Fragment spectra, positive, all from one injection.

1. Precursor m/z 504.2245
213.102/100.0 C13H13N2O+; 185.107/51.1 C12H13N2+; 214.105/15.1; 228.077/14.1 C12H10N3O2+; 186.111/6.9
440.172/3.9; 240.077/3.4; 174.055/3.0; 211.087/2.5
Best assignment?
C27H30N5O5+; most likely C27H29N5O5 as [M+H]+. No structure assigned. Class: Diazanaphthalenes. Estimated probability 1.00. RT 336 s.
Structure candidates for C27H29N5O5 [M+H]+, most likely first: Scequinadoline I, CC(C)C1(O)NC(=O)C(CC2(O)c3ccccc3N3C(=O)C(C)(C)NC32)n2c1nc1ccccc1c2=O: 0.17; COC1(C)N=C(O)C(CC2(OC)c3ccccc3N3C(=O)C(C)(C)NC32)n2c1nc1ccccc1c2=O (in silico): 0.03; not listed: 0.80

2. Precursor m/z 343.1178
313.071/100.0 C17H13O6+ (loss of C2H6); 343.118/40.2 C19H19O6+ (precursor); 314.074/15.8; 328.094/10.5 C18H16O6+•; 285.076/7.1 C16H13O5+ (loss of C3H6O)
181.013/3.3 C8H5O5+; 315.076/2.3; 327.086/2.3 C18H15O6+ (loss of CH4)
Identity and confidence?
Putatively 6-Demethoxytangeretin (C19H18O6, [M+H]+): COc1ccc(-c2cc(=O)c3c(OC)cc(OC)c(OC)c3o2)cc1. Belongs to Phenylpropanoids and polyketides / Flavonoids. RT 330 s.

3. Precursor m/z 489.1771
229.097/100.0 C13H13N2O2+; 257.092/73.2 C14H13N2O3+; 199.087/48.1 C12H11N2O+; 173.071/46.9 C10H9N2O+; 171.092/36.9 C11H11N2+
399.182/34.4 C24H23N4O2+ (loss of C2H2O4); 169.076/26.3 C11H9N2+; 211.087/20.5 C13H11N2O+; 183.092/19.2 C12H11N2+; 233.092/16.8 C12H13N2O3+
230.100/16.5; 258.095/13.4; 185.107/13.0 C12H13N2+; 243.076/11.6 C13H11N2O3+; 400.185/11.5
427.177/8.1 C25H23N4O3+ (loss of CH2O3); 339.161/7.6 C22H19N4+; 200.090/7.1
What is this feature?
C26H25N4O6+; most likely C26H24N4O6 as [M+H]+. No structure assigned. Class: Carboxylic acids and derivatives. Estimated probability 0.93. RT 325 s.
Structure candidates for C26H24N4O6 [M+H]+, most likely first: CC(=O)OC(C)c1nc2ccccc2c(=O)n1C1CC2(OC1=O)c1ccccc1N1C(=O)C(C)NC12 (in silico): 0.13; Nortryptoquivalone, CC(C)C(=O)c1nc2ccccc2c(=O)n1C1CC2(OC1=O)c1ccccc1N1C(=O)C(C)N(O)C12: 0.06; not listed: 0.81

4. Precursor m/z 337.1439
215.034/100.0 C12H7O4+; 203.034/34.2 C11H7O4+; 107.085/32.9 C8H11+; 337.144/19.9 C21H21O4+ (precursor); 205.050/16.9 C11H9O4+
159.044/12.7 C10H7O2+; 187.040/11.1; 135.117/10.4 C10H15+; 216.035/8.4; 229.050/7.0 C13H9O4+
163.036/6.8; 147.044/6.1 C9H7O2+; 93.070/5.8 C7H9+; 105.071/5.7 C8H9+; 121.100/5.1 C9H13+
91.055/5.1; 131.047/5.0; 309.150/4.8
Identity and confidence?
Composition C21H21O4+; not identified further. Estimated probability 1.00. RT 335 s.

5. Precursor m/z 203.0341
147.044/100.0 C9H7O2+ (loss of C2O2); 203.034/35.9 C11H7O4+ (precursor); 131.049/18.9 C9H7O+ (loss of C2O3); 91.055/17.6; 119.049/11.8 C8H7O+ (loss of C3O3)
159.044/10.8 C10H7O2+ (loss of CO2); 148.047/6.7; 175.039/4.2 C10H7O3+ (loss of CO); 103.054/2.7
Best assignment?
Composition C11H7O4+; not identified further. Class: Coumarins and derivatives. Estimated probability 1.00. RT 334 s.

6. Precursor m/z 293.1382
233.118/100.0 C14H17O3+ (loss of C2H4O2); 219.065/86.2 C12H11O4+ (loss of C4H10O); 161.060/43.8 C10H9O2+; 191.070/41.2 C11H11O3+; 203.107/25.2 C13H15O2+ (loss of C3H6O3)
234.120/10.7; 205.122/10.4 C13H17O2+ (loss of C3H4O3); 220.070/10.3; 233.086/10.1; 188.084/8.7
162.062/5.3; 133.065/5.2 C9H9O+; 177.056/4.8; 189.056/4.6; 171.080/4.3 C12H11O+
192.073/4.2; 143.085/3.9; 179.070/3.0
What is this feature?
Composition C16H21O5+; not identified further. Estimated probability 1.00. RT 326 s.

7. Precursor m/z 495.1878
241.097/100.0 C14H13N2O2+; 199.087/50.7 C12H11N2O+; 270.100/46.4 C15H14N2O3+•; 191.082/31.6 C10H11N2O2+; 173.071/29.6 C10H9N2O+
409.129/28.5; 186.078/27.6 C11H10N2O+•; 209.071/26.2 C13H9N2O+; 242.102/24.2; 210.079/23.8 C13H10N2O+•
171.092/22.8 C11H11N2+; 181.076/19.5 C12H9N2+; 383.113/18.2; 381.135/17.4 C23H17N4O2+; 182.084/17.2 C12H10N2+•
355.120/15.9 C23H17NO3+•; 158.060/13.7 C10H8NO+; 353.141/13.0 C24H19NO2+•
What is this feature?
C25H27N4O7+; most likely C25H26N4O7 as [M+H]+. No structure assigned. Class: Carboxylic acids and derivatives. Estimated probability 0.94. RT 328 s.
Structure candidates for C25H26N4O7 [M+H]+, most likely first: COC(=O)C(CC1(O)c2ccccc2N2C(=O)C(C)N(O)C21)n1c(C(C)O)nc2ccccc2c1=O (in silico): 0.21; not listed: 0.79

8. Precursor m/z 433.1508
197.107/100.0 C13H13N2+; 259.054/40.6; 258.050/35.7; 156.081/33.5 C11H10N+; 213.102/29.4 C13H13N2O+
147.055/25.9 C8H7N2O+; 185.107/22.8 C12H13N2+; 198.111/20.6; 188.070/14.1 C11H10NO2+; 120.045/12.8
270.100/10.9 C15H14N2O3+•; 260.058/10.7; 241.098/9.2 C14H13N2O2+; 129.070/8.4 C10H9+; 130.066/7.6
261.102/7.5 C17H13N2O+; 257.102/7.4; 287.104/7.0 C15H15N2O4+
Annotation?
C23H21N4O5+; most likely C23H20N4O5 as [M+H]+. No structure assigned. Class: Carboxylic acids and derivatives. Estimated probability 0.91. RT 329 s.
Structure candidates for C23H20N4O5 [M+H]+, most likely first: Tryptoquivaline G, CC1(C)C(=O)N2c3ccccc3C3(CC(n4cnc5ccccc5c4=O)C(=O)O3)C2N1O: 0.30; not listed: 0.70

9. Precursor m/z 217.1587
137.096/100.0 C9H13O+ (loss of C6H8); 147.080/67.7 C10H11O+ (loss of C5H10); 105.070/45.8 C8H9+; 119.086/44.0 C9H11+ (loss of C6H10O); 217.159/23.1 C15H21O+ (precursor)
145.101/15.2 C11H13+ (loss of C4H8O); 142.078/13.6 C11H10+•; 161.059/13.1; 117.070/13.0 C9H9+; 133.065/11.3 C9H9O+ (loss of C6H12)
132.055/11.1; 143.085/11.1 C11H11+ (loss of C4H10O); 157.103/10.6; 131.085/10.6 C10H11+ (loss of C5H10O); 129.072/10.0
91.054/8.8 C7H7+; 133.102/8.8 C10H13+ (loss of C5H8O); 93.071/8.5 C7H9+
Best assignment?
Composition C15H21O+; not identified further. Estimated probability 1.00. RT 325 s.
Structure candidates for C15H22O2 [M+H-H2O]+, most likely first: Zizanoic acid, C=C1C2CCC(C(=O)O)C23CCC(C3)C1(C)C: 0.10; not listed: 0.90

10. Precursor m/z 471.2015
161.060/100.0 C10H9O2+; 425.196/89.6 C25H29O6+ (loss of CH2O2); 426.199/27.7; 471.200/16.6 C26H31O8+ (precursor); 213.091/16.0 C14H13O2+
205.050/13.3 C11H9O4+; 367.190/13.0 C23H27O4+; 95.013/12.7 C5H3O2+; 162.063/12.2; 187.075/11.1 C12H11O2+
133.065/10.6 C9H9O+; 427.209/10.4; 339.196/10.1 C22H27O3+; 105.070/9.2 C8H9+; 407.186/9.1 C25H27O5+ (loss of CH2O2 + H2O)
197.096/8.6 C14H13O+; 175.111/8.5; 175.076/8.4 C11H11O2+
Annotation?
Formula C26H30O8, ion [M+H]+. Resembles Limonin (CC1(C)OC2CC(=O)OCC23C1CC(=O)C1(C)C3CCC2(C)C(c3ccoc3)OC(=O)C3OC321) but not peak for peak; possibly an isomer. Class: Lipids and lipid-like molecules > Prenol lipids. RT 330 s.

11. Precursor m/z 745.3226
203.034/100.0 C11H7O4+; 153.128/41.0 C10H17O+; 204.038/11.6; 135.117/11.0 C10H15+; 215.034/8.2 C12H7O4+
154.131/4.6; 337.144/3.8; 355.154/2.9
What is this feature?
Composition C42H49O12+; not identified further. Class: Coumarins and derivatives. Estimated probability 1.00. RT 335 s.
Structure candidates for C21H24O6 [2M+H]+, most likely first: 6',7'-Dihydroxybergamottin, CC(=CCOc1c2ccoc2cc2oc(=O)ccc12)CCC(O)C(C)(C)O: 0.30; CC(=CCOc1c2occc2cc2ccc(=O)oc12)CCC(O)C(C)(C)O: 0.28; not listed: 0.42

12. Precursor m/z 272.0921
257.068/100.0 C14H11NO4+•; 272.091/94.8 C15H14NO4+ (precursor); 229.074/17.2 C13H11NO3+•; 258.073/15.3; 214.051/9.9
201.078/4.3; 228.066/4.1 C13H10NO3+ (loss of C2H4O); 244.097/4.0; 230.077/3.0; 153.019/2.6
200.071/2.6; 259.074/2.3
Identity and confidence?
C15H14NO4+; most likely C15H13NO4 as [M+H]+. No structure assigned. Estimated probability 0.97. RT 337 s.

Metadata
Source given for the study: food metagenome
MS platform: maXis
Study design: Global FoodOmics survey of fruit and vegetable metabolomes from many different foods, extracted with ethanol and profiled by untargeted LC-MS/MS. Each food item is a separate sample, with blanks and a standard mix as controls.
Run details: method: dilution 1x; extract: ethanol; material: mold of outer skin of polluted orange
Dataset: GFOP - Food - Plate16 fruit/veg
Accession: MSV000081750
